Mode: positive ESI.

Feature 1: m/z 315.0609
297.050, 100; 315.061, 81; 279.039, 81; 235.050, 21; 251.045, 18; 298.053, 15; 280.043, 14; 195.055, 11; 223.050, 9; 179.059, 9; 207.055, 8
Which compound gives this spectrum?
Likely formula C15H10N2O6 ([M+H]+, ion C15H11N2O6+). RT = 1.9 min.
Peak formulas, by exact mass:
- 315.061 C15H11N2O6+ (precursor)
- 297.050 C15H9N2O5+ loss of H2O
- 223.050 C13H7N2O2+ loss of C2H4O4
- 207.055 C13H7N2O+ loss of C2H4O5
- 195.055 C12H7N2O+ loss of C3H4O5
- 179.059 C12H7N2+ loss of C3H4O6

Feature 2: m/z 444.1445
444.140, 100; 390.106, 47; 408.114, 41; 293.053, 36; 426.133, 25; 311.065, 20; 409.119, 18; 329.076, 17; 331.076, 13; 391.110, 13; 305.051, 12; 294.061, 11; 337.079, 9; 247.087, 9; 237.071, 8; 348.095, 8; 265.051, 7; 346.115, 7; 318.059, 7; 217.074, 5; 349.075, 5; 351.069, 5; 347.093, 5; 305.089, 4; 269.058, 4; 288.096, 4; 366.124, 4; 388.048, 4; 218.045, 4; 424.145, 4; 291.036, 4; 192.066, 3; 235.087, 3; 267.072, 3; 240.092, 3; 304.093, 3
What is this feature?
Unknown. RT = 1.8 min

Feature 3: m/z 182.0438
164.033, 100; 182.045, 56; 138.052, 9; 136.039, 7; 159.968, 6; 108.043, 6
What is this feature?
Likely formula C8H7NO4 ([M+H]+, ion C8H8NO4+). RT = 1.5 min.
Peak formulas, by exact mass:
- 182.045 C8H8NO4+ (precursor)
- 164.033 C8H6NO3+ loss of H2O
- 136.039 C7H6NO2+ loss of CH2O2
- 108.043 C6H6NO+ loss of C2H2O3

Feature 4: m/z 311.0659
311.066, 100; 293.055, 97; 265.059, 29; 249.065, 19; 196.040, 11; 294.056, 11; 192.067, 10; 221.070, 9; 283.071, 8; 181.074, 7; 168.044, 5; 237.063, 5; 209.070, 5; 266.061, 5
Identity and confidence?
Ion formula C16H11N2O5+; adduct and structure open. RT = 1.7 min.
Peak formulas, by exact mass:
- 311.066 C16H11N2O5+ (precursor)
- 293.055 C16H9N2O4+ loss of H2O
- 283.071 C15H11N2O4+ loss of CO
- 265.059 C15H9N2O3+ loss of CH2O2
- 249.065 C15H9N2O2+ loss of CH2O3
- 221.070 C14H9N2O+ loss of C2H2O4
- 209.070 C13H9N2O+ loss of C3H2O4
- 192.067 C13H8N2+•
- 168.044 C11H6NO+ loss of C5H5NO4

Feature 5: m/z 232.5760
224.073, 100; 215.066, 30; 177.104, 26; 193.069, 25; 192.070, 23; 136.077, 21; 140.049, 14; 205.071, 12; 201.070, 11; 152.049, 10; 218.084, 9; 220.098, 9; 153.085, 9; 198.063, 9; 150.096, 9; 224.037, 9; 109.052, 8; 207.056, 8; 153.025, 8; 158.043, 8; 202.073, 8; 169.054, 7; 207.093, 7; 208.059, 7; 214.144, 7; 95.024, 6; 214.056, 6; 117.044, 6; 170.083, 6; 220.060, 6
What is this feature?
Unknown. RT = 1.9 min

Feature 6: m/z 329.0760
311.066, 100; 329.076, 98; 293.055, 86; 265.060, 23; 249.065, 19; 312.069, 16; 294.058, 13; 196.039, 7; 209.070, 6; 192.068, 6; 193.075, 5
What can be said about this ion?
Likely formula C16H12N2O6 ([M+H]+, ion C16H13N2O6+). RT = 1.7 min.
Ranked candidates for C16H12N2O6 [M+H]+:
- Actinocin, Cc1c2oc3c(C)ccc(C(=O)O)c3nc-2c(C(=O)O)c(N)c1=O, p=11%
- other, p=89%
Peak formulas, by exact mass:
- 329.076 C16H13N2O6+ (precursor)
- 311.066 C16H11N2O5+ loss of H2O
- 293.055 C16H9N2O4+ loss of 2 H2O
- 265.060 C15H9N2O3+ loss of CH2O2 + H2O
- 249.065 C15H9N2O2+ loss of CH4O4
- 209.070 C13H9N2O+ loss of C3H4O5
- 193.075 C13H9N2+ loss of C3H4O6

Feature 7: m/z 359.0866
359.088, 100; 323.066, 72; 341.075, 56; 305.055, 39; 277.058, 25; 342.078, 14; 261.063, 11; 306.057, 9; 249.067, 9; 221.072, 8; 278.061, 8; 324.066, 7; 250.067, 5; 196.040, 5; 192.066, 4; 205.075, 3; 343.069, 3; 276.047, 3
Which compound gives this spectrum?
Likely formula C17H14N2O7 ([M+H]+, ion C17H15N2O7+). RT = 1.8 min.
Peak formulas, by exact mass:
- 359.088 C17H15N2O7+ (precursor)
- 341.075 C17H13N2O6+ loss of H2O
- 323.066 C17H11N2O5+ loss of 2 H2O
- 305.055 C17H9N2O4+ loss of 3 H2O
- 277.058 C13H11NO6+•
- 261.063 C13H11NO5+•
- 205.075 C14H9N2+ loss of C3H6O7
- 192.066 C10H10NO3+ loss of C7H5NO4

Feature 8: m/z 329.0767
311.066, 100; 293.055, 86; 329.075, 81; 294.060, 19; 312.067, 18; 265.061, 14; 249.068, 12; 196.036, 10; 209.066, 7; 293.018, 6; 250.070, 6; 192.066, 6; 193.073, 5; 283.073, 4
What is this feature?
Likely formula C16H12N2O6 ([M+H]+, ion C16H13N2O6+). RT = 1.6 min.
Ranked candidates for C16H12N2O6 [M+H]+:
- Actinocin, Cc1c2oc3c(C)ccc(C(=O)O)c3nc-2c(C(=O)O)c(N)c1=O, p=11%
- other, p=89%
Peak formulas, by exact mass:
- 329.075 C16H13N2O6+ (precursor)
- 311.066 C16H11N2O5+ loss of H2O
- 293.055 C16H9N2O4+ loss of 2 H2O
- 265.061 C15H9N2O3+ loss of CH2O2 + H2O
- 196.036 C9H8O5+•
- 192.066 C10H10NO3+ loss of C6H3NO3

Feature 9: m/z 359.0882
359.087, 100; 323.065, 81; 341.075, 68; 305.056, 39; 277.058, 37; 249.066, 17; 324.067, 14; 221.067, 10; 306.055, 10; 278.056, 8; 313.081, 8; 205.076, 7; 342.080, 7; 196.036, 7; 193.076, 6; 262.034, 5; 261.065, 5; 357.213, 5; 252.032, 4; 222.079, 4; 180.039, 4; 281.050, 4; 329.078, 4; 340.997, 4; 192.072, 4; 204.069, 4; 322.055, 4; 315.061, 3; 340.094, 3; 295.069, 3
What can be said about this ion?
Likely formula C17H14N2O7 ([M+H]+, ion C17H15N2O7+). RT = 1.8 min.
Peak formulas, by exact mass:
- 359.087 C17H15N2O7+ (precursor)
- 341.075 C17H13N2O6+ loss of H2O
- 329.078 C16H13N2O6+ loss of CH2O
- 323.065 C17H11N2O5+ loss of 2 H2O
- 315.061 C15H11N2O6+ loss of C2H4O
- 313.081 C16H13N2O5+ loss of CH2O2
- 305.056 C17H9N2O4+ loss of 3 H2O
- 295.069 C16H11N2O4+ loss of CH2O2 + H2O
- 277.058 C16H9N2O3+ loss of CH6O4
- 262.034 C12H8NO6+ loss of C5H7NO
- 261.065 C16H9N2O2+ loss of CH6O5
- 249.066 C15H9N2O2+ loss of C2H6O5
- 221.067 C11H11NO4+•
- 205.076 C14H9N2+ loss of C3H6O7
- 193.076 C13H9N2+ loss of C4H6O7

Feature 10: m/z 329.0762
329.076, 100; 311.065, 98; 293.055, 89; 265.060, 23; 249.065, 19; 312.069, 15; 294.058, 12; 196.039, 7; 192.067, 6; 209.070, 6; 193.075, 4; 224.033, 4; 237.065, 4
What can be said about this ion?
Likely formula C16H12N2O6 ([M+H]+, ion C16H13N2O6+). RT = 1.7 min.
Ranked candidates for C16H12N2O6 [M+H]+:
- Actinocin, Cc1c2oc3c(C)ccc(C(=O)O)c3nc-2c(C(=O)O)c(N)c1=O, p=11%
- other, p=89%
Peak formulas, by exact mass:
- 329.076 C16H13N2O6+ (precursor)
- 311.065 C16H11N2O5+ loss of H2O
- 293.055 C16H9N2O4+ loss of 2 H2O
- 265.060 C15H9N2O3+ loss of CH2O2 + H2O
- 249.065 C15H9N2O2+ loss of CH4O4
- 237.065 C14H9N2O2+ loss of C2H4O4
- 209.070 C13H9N2O+ loss of C3H4O5
- 193.075 C13H9N2+ loss of C3H4O6

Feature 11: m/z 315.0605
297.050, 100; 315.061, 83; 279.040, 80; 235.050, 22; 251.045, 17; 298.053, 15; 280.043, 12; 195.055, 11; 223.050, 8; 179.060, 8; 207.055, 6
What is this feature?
Likely formula C15H10N2O6 ([M+H]+, ion C15H11N2O6+). RT = 1.9 min.
Peak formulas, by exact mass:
- 315.061 C15H11N2O6+ (precursor)
- 297.050 C15H9N2O5+ loss of H2O
- 223.050 C13H7N2O2+ loss of C2H4O4
- 207.055 C13H7N2O+ loss of C2H4O5
- 195.055 C12H7N2O+ loss of C3H4O5
- 179.060 C12H7N2+ loss of C3H4O6

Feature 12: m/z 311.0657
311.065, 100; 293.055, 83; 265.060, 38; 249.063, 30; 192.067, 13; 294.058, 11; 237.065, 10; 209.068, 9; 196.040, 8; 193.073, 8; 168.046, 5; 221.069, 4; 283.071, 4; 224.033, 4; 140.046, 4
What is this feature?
Ion formula C16H11N2O5+; adduct and structure open. Possibly an in-source product of scan 6. RT = 1.7 min.
Peak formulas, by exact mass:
- 311.065 C16H11N2O5+ (precursor)
- 293.055 C16H9N2O4+ loss of H2O
- 283.071 C15H11N2O4+ loss of CO
- 265.060 C15H9N2O3+ loss of CH2O2
- 237.065 C14H9N2O2+ loss of C2H2O3
- 221.069 C14H9N2O+ loss of C2H2O4
- 192.067 C13H8N2+•

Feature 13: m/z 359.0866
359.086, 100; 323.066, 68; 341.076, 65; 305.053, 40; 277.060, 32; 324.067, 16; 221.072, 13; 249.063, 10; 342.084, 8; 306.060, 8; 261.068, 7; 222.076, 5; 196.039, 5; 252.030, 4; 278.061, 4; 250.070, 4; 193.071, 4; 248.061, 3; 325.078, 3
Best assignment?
Likely formula C17H14N2O7 ([M+H]+, ion C17H15N2O7+). RT = 1.8 min.
Peak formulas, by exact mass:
- 359.086 C17H15N2O7+ (precursor)
- 342.084 C17H14N2O6+•
- 341.076 C17H13N2O6+ loss of H2O
- 323.066 C17H11N2O5+ loss of 2 H2O
- 306.060 C14H12NO7+ loss of C3H3N
- 305.053 C17H9N2O4+ loss of 3 H2O
- 277.060 C16H9N2O3+ loss of CH6O4
- 249.063 C12H11NO5+•
- 221.072 C14H9N2O+ loss of C3H6O6

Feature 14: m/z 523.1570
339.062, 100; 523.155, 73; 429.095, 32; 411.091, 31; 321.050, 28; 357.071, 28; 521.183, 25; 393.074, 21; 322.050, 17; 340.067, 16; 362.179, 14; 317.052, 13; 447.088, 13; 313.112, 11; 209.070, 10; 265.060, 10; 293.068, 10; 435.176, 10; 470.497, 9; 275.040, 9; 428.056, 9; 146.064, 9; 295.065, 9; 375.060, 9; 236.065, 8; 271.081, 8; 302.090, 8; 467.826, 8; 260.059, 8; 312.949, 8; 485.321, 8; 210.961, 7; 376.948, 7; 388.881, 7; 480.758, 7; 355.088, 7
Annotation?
Unassigned. RT = 1.4 min

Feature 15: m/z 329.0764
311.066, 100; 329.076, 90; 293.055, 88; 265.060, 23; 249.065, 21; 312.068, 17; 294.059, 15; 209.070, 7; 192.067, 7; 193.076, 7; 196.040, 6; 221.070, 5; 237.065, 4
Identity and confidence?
Likely formula C16H12N2O6 ([M+H]+, ion C16H13N2O6+). RT = 1.6 min.
Ranked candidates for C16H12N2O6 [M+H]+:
- Actinocin, Cc1c2oc3c(C)ccc(C(=O)O)c3nc-2c(C(=O)O)c(N)c1=O, p=11%
- other, p=89%
Peak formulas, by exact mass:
- 329.076 C16H13N2O6+ (precursor)
- 311.066 C16H11N2O5+ loss of H2O
- 293.055 C16H9N2O4+ loss of 2 H2O
- 265.060 C15H9N2O3+ loss of CH2O2 + H2O
- 249.065 C15H9N2O2+ loss of CH4O4
- 237.065 C14H9N2O2+ loss of C2H4O4
- 221.070 C14H9N2O+ loss of C2H4O5
- 209.070 C13H9N2O+ loss of C3H4O5
- 193.076 C13H9N2+ loss of C3H4O6

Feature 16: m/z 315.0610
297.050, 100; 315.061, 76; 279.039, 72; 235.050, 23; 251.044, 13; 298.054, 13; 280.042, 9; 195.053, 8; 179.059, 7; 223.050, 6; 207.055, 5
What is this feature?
Likely formula C15H10N2O6 ([M+H]+, ion C15H11N2O6+). RT = 1.9 min.
Peak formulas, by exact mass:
- 315.061 C15H11N2O6+ (precursor)
- 297.050 C15H9N2O5+ loss of H2O
- 223.050 C13H7N2O2+ loss of C2H4O4
- 207.055 C13H7N2O+ loss of C2H4O5
- 179.059 C12H7N2+ loss of C3H4O6

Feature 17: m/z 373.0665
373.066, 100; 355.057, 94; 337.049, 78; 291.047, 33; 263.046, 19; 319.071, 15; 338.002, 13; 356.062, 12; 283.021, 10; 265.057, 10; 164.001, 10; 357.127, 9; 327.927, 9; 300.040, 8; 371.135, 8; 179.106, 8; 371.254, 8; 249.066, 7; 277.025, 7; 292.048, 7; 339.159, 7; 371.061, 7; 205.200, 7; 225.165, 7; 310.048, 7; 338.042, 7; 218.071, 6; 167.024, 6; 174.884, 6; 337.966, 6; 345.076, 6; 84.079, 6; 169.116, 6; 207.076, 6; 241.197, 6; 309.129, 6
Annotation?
Unknown. RT = 1.1 min

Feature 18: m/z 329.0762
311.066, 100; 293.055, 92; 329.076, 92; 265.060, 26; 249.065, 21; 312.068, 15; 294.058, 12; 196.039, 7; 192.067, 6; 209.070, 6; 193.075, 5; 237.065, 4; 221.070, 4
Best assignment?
Ion formula C16H13N2O6+; adduct and structure open. RT = 1.7 min.
Peak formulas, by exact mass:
- 329.076 C16H13N2O6+ (precursor)
- 311.066 C16H11N2O5+ loss of H2O
- 293.055 C16H9N2O4+ loss of 2 H2O
- 265.060 C15H9N2O3+ loss of CH2O2 + H2O
- 249.065 C15H9N2O2+ loss of CH4O4
- 237.065 C14H9N2O2+ loss of C2H4O4
- 221.070 C14H9N2O+ loss of C2H4O5
- 209.070 C13H9N2O+ loss of C3H4O5
- 193.075 C13H9N2+ loss of C3H4O6

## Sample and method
Organism: Homo sapiens
Mass spectrometer: maXis
Study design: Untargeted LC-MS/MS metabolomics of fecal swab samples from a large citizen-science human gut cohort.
Material: feces
Clinical group: unhealthy (not otherwise specified)
Extract: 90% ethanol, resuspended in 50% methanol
Title: AmericanGut3K dataset
